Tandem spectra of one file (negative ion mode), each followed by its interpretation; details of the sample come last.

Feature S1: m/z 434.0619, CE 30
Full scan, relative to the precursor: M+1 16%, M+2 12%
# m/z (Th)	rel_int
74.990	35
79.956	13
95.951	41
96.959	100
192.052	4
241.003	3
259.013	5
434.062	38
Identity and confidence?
The ion is C13H24NO9S3-. Class: Organooxygen compounds. (p = 0.99). RT 5.5 min.
Peaks: 74.990 C2H3OS-; 96.959 HO4S-; 192.052 C7H14NOS2-; 259.013 C7H15O4S3-; 434.062 precursor

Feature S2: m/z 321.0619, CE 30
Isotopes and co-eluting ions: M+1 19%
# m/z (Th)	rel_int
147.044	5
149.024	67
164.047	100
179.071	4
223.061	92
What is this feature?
Likely formula C15H14O8 ([M-H]-, ion C15H13O8-). Class: Cinnamic acids and derivatives. (p = 0.98). RT 5.9 min.
Peaks: 147.044 C9H7O2-; 149.024 C8H5O3-; 223.061 C11H11O5-
Ranked candidates: Sinapoyl malate, COc1cc(C=CC(=O)OC(CC(=O)O)C(=O)O)cc(OC)c1O as [M-H-H2O]- (0.15); COc1cc(C=CC(=O)O)cc(OC)c1OC(=O)C=CC(=O)O as [M-H]- (in silico) (0.15); not listed (0.70)

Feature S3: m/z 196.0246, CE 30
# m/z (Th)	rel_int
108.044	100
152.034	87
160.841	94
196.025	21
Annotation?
Likely formula C8H7NO5 ([M-H]-, ion C8H6NO5-). (p = 0.99). RT 1.7 min.
Peaks: 108.044 C6H6NO-; 152.034 C7H6NO3-; 196.025 precursor
Ranked candidates for C8H7NO5 [M-H]-: Ichiba acid, Cc1ncc(C(=O)O)c(C(=O)O)c1O (0.38); 2-amino-5-hydroxybenzene-1,3-dicarboxylic acid, Nc1c(C(=O)O)cc(O)cc1C(=O)O (0.13); 5-amino-2-hydroxybenzene-1,3-dicarboxylic acid, Nc1cc(C(=O)O)c(O)c(C(=O)O)c1 (0.05); 2-amino-5-hydroxyterephthalic acid, Nc1cc(C(=O)O)c(O)cc1C(=O)O (0.03); not listed (0.41)

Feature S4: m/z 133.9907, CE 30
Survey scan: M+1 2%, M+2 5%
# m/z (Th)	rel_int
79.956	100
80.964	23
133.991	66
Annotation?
Likely formula C3H5NO3S ([M-H]-, ion C3H4NO3S-). (p = 0.91). RT 1.3 min.
Peaks: 80.964 HO3S-; 133.991 precursor

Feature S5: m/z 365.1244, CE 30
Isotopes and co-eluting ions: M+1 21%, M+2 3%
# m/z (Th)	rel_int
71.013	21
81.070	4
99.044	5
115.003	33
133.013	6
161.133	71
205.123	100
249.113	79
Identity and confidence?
The ion is C18H21O8-. (p = 0.91). RT 5.9 min.
Peaks: 71.013 C3H3O2-; 99.044 C5H7O2-; 115.003 C4H3O4-; 133.013 C4H5O5-; 161.133 C12H17-; 205.123 C13H17O2-

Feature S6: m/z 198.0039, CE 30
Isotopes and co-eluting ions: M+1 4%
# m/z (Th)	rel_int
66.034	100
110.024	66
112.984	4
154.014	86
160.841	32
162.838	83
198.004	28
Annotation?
Likely formula C7H5NO6 ([M-H]-, ion C7H4NO6-). Class: Pyrroles. (p = 0.98). RT 1.2 min.
Peaks: 66.034 C4H4N-; 110.024 C5H4NO2-; 154.014 C6H4NO4-; 198.004 precursor
Ranked candidates for C7H5NO6 [M-H]-: 1H-pyrrole-2,3,5-tricarboxylic acid, O=C(O)c1cc(C(=O)O)c(C(=O)O)[nH]1 (0.38); 4-hydroxy-6-oxo-1H-pyridine-2,3-dicarboxylic acid, O=C(O)c1[nH]c(=O)cc(O)c1C(=O)O (0.04); 1H-pyrrole-2,3,4-tricarboxylic acid, O=C(O)c1c[nH]c(C(=O)O)c1C(=O)O (0.04); not listed (0.54)

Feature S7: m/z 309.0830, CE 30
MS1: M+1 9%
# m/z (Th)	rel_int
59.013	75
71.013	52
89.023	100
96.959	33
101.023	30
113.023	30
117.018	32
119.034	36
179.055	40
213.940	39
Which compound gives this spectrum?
Likely formula C11H18O10 ([M-H]-, ion C11H17O10-). (p = 0.71). RT 4.5 min.
Peaks: 59.013 C2H3O2-; 71.013 C3H3O2-; 89.023 C3H5O3-; 101.023 C4H5O3-; 113.023 C5H5O3-; 117.018 C4H5O4-; 119.034 C4H7O4-; 179.055 C6H11O6-

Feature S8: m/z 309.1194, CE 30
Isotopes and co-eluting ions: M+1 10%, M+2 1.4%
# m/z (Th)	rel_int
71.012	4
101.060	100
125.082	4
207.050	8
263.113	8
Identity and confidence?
The ion is C12H21O9-. (p = 0.94). RT 1.9 min.
Peaks: 71.012 C3H3O2-; 101.060 C5H9O2-; 207.050 C7H11O7-; 263.113 C11H19O7-

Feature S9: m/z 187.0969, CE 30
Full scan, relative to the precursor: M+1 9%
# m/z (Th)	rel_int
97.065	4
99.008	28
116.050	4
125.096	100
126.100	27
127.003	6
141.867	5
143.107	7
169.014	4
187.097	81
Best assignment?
Likely formula C9H16O4 ([M-H]-, ion C9H15O4-). (p = 0.84). RT 1.4 min.
Peaks: 97.065 C6H9O-; 99.008 C4H3O3-; 125.096 C8H13O-; 143.107 C8H15O2-; 187.097 precursor
Ranked candidates for C9H16O4 [M-H]-: Azelaic acid, O=C(O)CCCCCCCC(=O)O (0.30); Aspinonene, CC(O)C=CC(O)(CO)C1OC1C (0.03); not listed (0.67)

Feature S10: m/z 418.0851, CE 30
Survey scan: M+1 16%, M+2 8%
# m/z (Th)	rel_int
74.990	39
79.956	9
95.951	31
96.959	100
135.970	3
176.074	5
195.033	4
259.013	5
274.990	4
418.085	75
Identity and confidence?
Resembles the [M-H]- spectrum of 2-Hydroxy-3-butenyl-glucosinolate (C=CC(O)CC(=NOS(=O)(=O)O)SC1OC(CO)C(O)C(O)C1O, m/z 388.0378); the precursor differs by +C2H6. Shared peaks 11, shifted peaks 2. Likely C13H25NO10S2, observed as [M-H]-. The formula is firmer than the structure. RT 6.1 min.
Peaks: 74.990 C2H3OS-; 96.959 HO4S-; 135.970 C2H2NO4S-; 176.074 C7H14NO2S-; 195.033 C6H11O5S-; 274.990 C6H11O8S2-; 418.085 precursor

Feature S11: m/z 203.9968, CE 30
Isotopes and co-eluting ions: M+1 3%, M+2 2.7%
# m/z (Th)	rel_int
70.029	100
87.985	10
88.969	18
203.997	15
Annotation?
Likely formula C6H7NO5S ([M-H]-, ion C6H6NO5S-). Class: Carboxylic acids and derivatives. (p = 0.98). RT 3.7 min.
Peaks: 70.029 C3H4NO-; 87.985 C2H2NOS-; 88.969 C2HO2S-; 203.997 precursor

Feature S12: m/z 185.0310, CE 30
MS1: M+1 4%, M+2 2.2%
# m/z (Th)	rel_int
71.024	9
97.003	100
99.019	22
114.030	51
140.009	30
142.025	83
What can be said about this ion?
Best ion formula, uncertain: C5H5N4O4-. (p = 0.80). RT 5.8 min.
Peaks: 71.024 C2H3N2O-; 97.003 C3HN2O2-; 99.019 C3H3N2O2-; 114.030 C3H4N3O2-; 140.009 C4H2N3O3-; 142.025 C4H4N3O3-

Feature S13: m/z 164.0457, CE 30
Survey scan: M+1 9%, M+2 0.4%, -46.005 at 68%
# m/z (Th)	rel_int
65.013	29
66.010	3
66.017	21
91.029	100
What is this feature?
Best ion formula, uncertain: C7H6N3O2-. This ion alone may not settle the call. (p = 0.80). RT 1.0 min.
Peaks: 65.013 C3HN2-; 91.029 C5H3N2-

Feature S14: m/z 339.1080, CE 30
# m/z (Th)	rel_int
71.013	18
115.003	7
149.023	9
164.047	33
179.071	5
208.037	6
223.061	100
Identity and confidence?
The ion is C16H19O8-. This ion alone may not settle the call. (p = 0.92). RT 5.9 min.
Peaks: 71.013 C3H3O2-; 115.003 C4H3O4-; 149.023 C8H5O3-; 179.071 C10H11O3-; 223.061 C11H11O5-

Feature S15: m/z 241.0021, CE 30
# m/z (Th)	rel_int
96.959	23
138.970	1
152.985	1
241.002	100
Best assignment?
Likely formula C6H10O8S ([M-H]-, ion C6H9O8S-). (p = 0.99). RT 6.0 min.
Peaks: 96.959 HO4S-; 241.002 precursor
Ranked candidates for C6H10O8S [M-H]-: O=C1COC(COS(=O)(=O)O)C(O)C1O (in silico) (0.09); UNII-1EE1TT025N, O=S(=O)(O)OC1C(O)OC2COC1C2O (0.04); O=CC1OC(COS(=O)(=O)O)C(O)C1O (in silico) (0.03); not listed (0.84)

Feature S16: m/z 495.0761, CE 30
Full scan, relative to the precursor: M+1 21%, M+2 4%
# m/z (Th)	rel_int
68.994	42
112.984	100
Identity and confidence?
Likely formula C17H18O10 ([M+CF3COO]-, ion C19H18F3O12-). This ion alone may not settle the call. (p = 0.92). RT 1.3 min.
Peaks: 68.994 CF3-; 112.984 C2F3O2-

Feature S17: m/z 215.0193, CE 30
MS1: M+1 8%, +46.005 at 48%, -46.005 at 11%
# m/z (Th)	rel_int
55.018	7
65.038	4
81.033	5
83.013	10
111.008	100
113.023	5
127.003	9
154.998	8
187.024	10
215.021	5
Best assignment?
The ion is C8H7O7-. (p = 0.94). RT 1.3 min.
Peaks: 55.018 C3H3O-; 65.038 C5H5-; 81.033 C5H5O-; 83.013 C4H3O2-; 111.008 C5H3O3-; 113.023 C5H5O3-; 127.003 C5H3O4-; 187.024 C7H7O6-

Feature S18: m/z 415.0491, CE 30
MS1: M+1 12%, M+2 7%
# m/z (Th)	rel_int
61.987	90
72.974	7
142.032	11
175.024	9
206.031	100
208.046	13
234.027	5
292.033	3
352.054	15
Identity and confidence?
Unassigned. RT 1.4 min.

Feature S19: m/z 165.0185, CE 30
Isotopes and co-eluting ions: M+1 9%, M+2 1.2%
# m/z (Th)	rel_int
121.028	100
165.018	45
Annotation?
Likely formula C8H6O4 ([M-H]-, ion C8H5O4-). (p = 0.97). RT 1.3 min.
Peaks: 121.028 C7H5O2-; 165.018 precursor

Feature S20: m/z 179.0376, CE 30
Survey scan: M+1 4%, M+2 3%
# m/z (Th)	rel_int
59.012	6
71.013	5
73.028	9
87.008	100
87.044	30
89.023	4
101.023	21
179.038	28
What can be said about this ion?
Likely formula C6H12O4S ([M-H]-, ion C6H11O4S-). Class: Organooxygen compounds. (p = 0.86). RT 4.8 min.
Peaks: 59.012 C2H3O2-; 71.013 C3H3O2-; 73.028 C3H5O2-; 87.008 C3H3O3-; 87.044 C4H7O2-; 101.023 C4H5O3-; 179.038 precursor
Ranked candidates for C6H12O4S [M-H]-: 1,3,4-trihydroxy-5-methylsulfanylpentan-2-one, CSCC(O)C(O)C(=O)CO (0.43); S5-methyl-5-thio-ribose, CSCC1OC(O)C(O)C1O (0.14); 6-methylthiane-2,3,4,5-tetrol, CC1SC(O)C(O)C(O)C1O (0.06); 5-methylsulfanylcyclopentane-1,2,3,4-tetrol, CSC1C(O)C(O)C(O)C1O (0.04); 2-(hydroxymethyl)-5-methylsulfanyloxolane-3,4-diol, CSC1OC(CO)C(O)C1O (0.04); not listed (0.29)

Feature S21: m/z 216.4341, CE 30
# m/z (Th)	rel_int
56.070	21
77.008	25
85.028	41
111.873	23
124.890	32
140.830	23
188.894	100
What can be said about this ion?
Not annotated. RT 3.2 min.

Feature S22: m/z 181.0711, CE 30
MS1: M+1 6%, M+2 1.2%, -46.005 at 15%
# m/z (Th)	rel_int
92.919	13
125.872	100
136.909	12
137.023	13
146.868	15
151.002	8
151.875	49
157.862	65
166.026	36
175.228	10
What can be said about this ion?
Unknown. RT 4.1 min.

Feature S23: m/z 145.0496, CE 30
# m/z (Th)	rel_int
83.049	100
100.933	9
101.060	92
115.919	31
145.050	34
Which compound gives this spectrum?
The ion is C6H9O4-. Class: Fatty Acyls. (p = 1.00). RT 2.0 min.
Peaks: 83.049 C5H7O-; 101.060 C5H9O2-; 145.050 precursor

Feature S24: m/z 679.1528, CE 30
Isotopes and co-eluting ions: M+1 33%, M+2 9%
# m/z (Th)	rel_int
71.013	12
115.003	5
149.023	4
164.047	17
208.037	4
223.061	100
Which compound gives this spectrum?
The ion is C30H31O18-. Class: Cinnamic acids and derivatives. (p = 0.99). RT 5.9 min.
Peaks: 71.013 C3H3O2-; 115.003 C4H3O4-; 149.023 C8H5O3-; 223.061 C11H11O5-
Ranked candidates for C15H16O9 [2M-H]-: Sinapoyl malate, COc1cc(C=CC(=O)OC(CC(=O)O)C(=O)O)cc(OC)c1O (0.30); sinapic acid (S)-malate ester, COc1cc(C=CC(=O)O)cc(OC)c1OC(=O)C(O)CC(=O)O (0.07); not listed (0.63)

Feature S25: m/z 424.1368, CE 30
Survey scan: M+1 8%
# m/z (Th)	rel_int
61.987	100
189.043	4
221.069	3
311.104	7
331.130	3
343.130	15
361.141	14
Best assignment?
Unassigned. RT 2.4 min.

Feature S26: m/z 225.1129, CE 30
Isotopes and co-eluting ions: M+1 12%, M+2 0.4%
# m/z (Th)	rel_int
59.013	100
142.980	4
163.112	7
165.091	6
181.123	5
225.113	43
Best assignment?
Likely formula C12H18O4 ([M-H]-, ion C12H17O4-). (p = 0.98). RT 1.3 min.
Peaks: 59.013 C2H3O2-; 163.112 C11H15O-; 165.091 C10H13O2-; 181.123 C11H17O2-; 225.113 precursor
Ranked candidates for C12H18O4 [M-H]-: 12-hydroxyjasmonic acid, O=C(O)CC1CCC(=O)C1CC=CCCO (0.42); 4'-hydroxyjasmonic acid, CC(O)C=CCC1C(=O)CCC1CC(=O)O (0.06); not listed (0.52)

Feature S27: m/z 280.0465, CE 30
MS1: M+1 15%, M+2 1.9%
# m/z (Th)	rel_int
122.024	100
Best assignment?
Likely formula C12H11NO7 ([M-H]-, ion C12H10NO7-). Class: Pyridines and derivatives. (p = 0.83). RT 3.7 min.
Peaks: 122.024 C6H4NO2-
Ranked candidates for C12H11NO7 [M-H]-: O=C1OC(C(O)COC(=O)c2cccnc2)C(O)=C1O (0.46); O=C1OC(C(O)CO)C(OC(=O)c2cccnc2)=C1O (0.24); not listed (0.30)

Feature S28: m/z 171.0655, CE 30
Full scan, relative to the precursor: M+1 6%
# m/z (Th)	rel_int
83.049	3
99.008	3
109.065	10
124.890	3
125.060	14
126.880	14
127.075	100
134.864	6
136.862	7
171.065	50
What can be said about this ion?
The ion is C8H11O4-. (p = 0.91). RT 1.8 min.
Peaks: 109.065 C7H9O-; 125.060 C7H9O2-; 127.075 C7H11O2-; 171.065 precursor

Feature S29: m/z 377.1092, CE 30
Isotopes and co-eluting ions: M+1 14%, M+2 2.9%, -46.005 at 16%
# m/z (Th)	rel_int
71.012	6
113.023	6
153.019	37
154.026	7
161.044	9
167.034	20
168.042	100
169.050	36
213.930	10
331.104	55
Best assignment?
The ion is C15H21O11-. Class: Organooxygen compounds. (p = 1.00). RT 4.0 min.
Peaks: 71.012 C3H3O2-; 113.023 C5H5O3-; 153.019 C7H5O4-; 161.044 C6H9O5-; 167.034 C8H7O4-; 169.050 C8H9O4-

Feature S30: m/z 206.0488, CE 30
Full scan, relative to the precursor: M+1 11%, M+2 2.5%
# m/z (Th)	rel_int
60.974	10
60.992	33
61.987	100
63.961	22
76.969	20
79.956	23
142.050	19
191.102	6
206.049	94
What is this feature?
Best ion formula, uncertain: C7H12NO4S-. (p = 0.51). RT 5.7 min.
Peaks: 60.974 CHOS-; 60.992 CHO3-; 76.969 CHO2S-; 142.050 C6H8NO3-; 206.049 precursor

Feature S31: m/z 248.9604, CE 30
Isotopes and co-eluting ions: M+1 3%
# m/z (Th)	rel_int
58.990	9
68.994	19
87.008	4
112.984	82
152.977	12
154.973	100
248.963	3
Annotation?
The ion is C4F6NaO4-. This ion alone may not settle the call. (p = 0.94). RT 1.3 min.
Peaks: 68.994 CF3-; 112.984 C2F3O2-; 154.973 C2F4NaO2-

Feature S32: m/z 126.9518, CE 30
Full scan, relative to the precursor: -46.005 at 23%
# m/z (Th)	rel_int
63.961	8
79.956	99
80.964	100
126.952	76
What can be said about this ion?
The ion is CH3O3S2-. (p = 0.99). RT 1.3 min.
Peaks: 80.964 HO3S-; 126.952 precursor

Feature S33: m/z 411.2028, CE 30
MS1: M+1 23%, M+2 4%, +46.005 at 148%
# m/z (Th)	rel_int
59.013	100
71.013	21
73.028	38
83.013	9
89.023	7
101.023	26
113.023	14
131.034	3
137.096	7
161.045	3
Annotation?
Likely formula C21H32O8 ([M-H]-, ion C21H31O8-). (p = 0.97). RT 5.7 min.
Peaks: 59.013 C2H3O2-; 71.013 C3H3O2-; 73.028 C3H5O2-; 83.013 C4H3O2-; 89.023 C3H5O3-; 101.023 C4H5O3-; 113.023 C5H5O3-; 137.096 C9H13O-
Ranked candidates for C21H32O8 [M-H]-: CC(=O)OCC1OC(OC(C)C=CC2C(C)=CC(=O)CC2(C)C)C(O)C(O)C1O (0.29); CC(=O)OC1C(OC(C)C=CC2C(C)=CC(=O)CC2(C)C)OC(CO)C(O)C1O (in silico) (0.03); not listed (0.68)

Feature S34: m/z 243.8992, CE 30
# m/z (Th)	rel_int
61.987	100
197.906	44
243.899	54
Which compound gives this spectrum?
No annotation. RT 3.4 min.

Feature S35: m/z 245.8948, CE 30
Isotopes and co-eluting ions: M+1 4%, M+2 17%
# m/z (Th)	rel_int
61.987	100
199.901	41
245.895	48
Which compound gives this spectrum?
No confident match or formula. RT 2.0 min.

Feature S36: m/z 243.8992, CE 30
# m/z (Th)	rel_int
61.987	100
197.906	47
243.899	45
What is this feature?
Not annotated. RT 3.0 min.

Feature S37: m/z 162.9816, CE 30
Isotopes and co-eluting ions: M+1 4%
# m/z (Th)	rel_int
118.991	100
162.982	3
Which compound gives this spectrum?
[M-H]- of C3HF5O2: PFPrA, O=C(O)C(F)(F)C(F)(F)F. (p = 0.93). RT 1.1 min.
Peaks: 118.991 C2F5-; 162.982 precursor
Ranked candidates for C3HF5O2 [M-H]-: PFPrA, O=C(O)C(F)(F)C(F)(F)F (0.93); not listed (0.07)

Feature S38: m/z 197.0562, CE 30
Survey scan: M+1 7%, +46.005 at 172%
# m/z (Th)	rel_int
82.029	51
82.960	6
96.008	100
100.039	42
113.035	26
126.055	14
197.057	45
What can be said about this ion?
Best ion formula, uncertain: C8H9N2O4-. (p = 0.86). RT 4.8 min.
Peaks: 82.029 C4H4NO-; 96.008 C4H2NO2-; 100.039 C4H6NO2-; 113.035 C4H5N2O2-; 126.055 C6H8NO2-

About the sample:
Species: Arabidopsis thaliana
Instrument: Thermo Q Exactive HF hybrid Orbitrap
Preparation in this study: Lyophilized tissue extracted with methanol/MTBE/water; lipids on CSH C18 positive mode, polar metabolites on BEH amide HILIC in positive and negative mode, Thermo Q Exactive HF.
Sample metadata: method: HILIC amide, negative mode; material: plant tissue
Data set: Arabidopsis Nit1 knockout metabolomics
Accession: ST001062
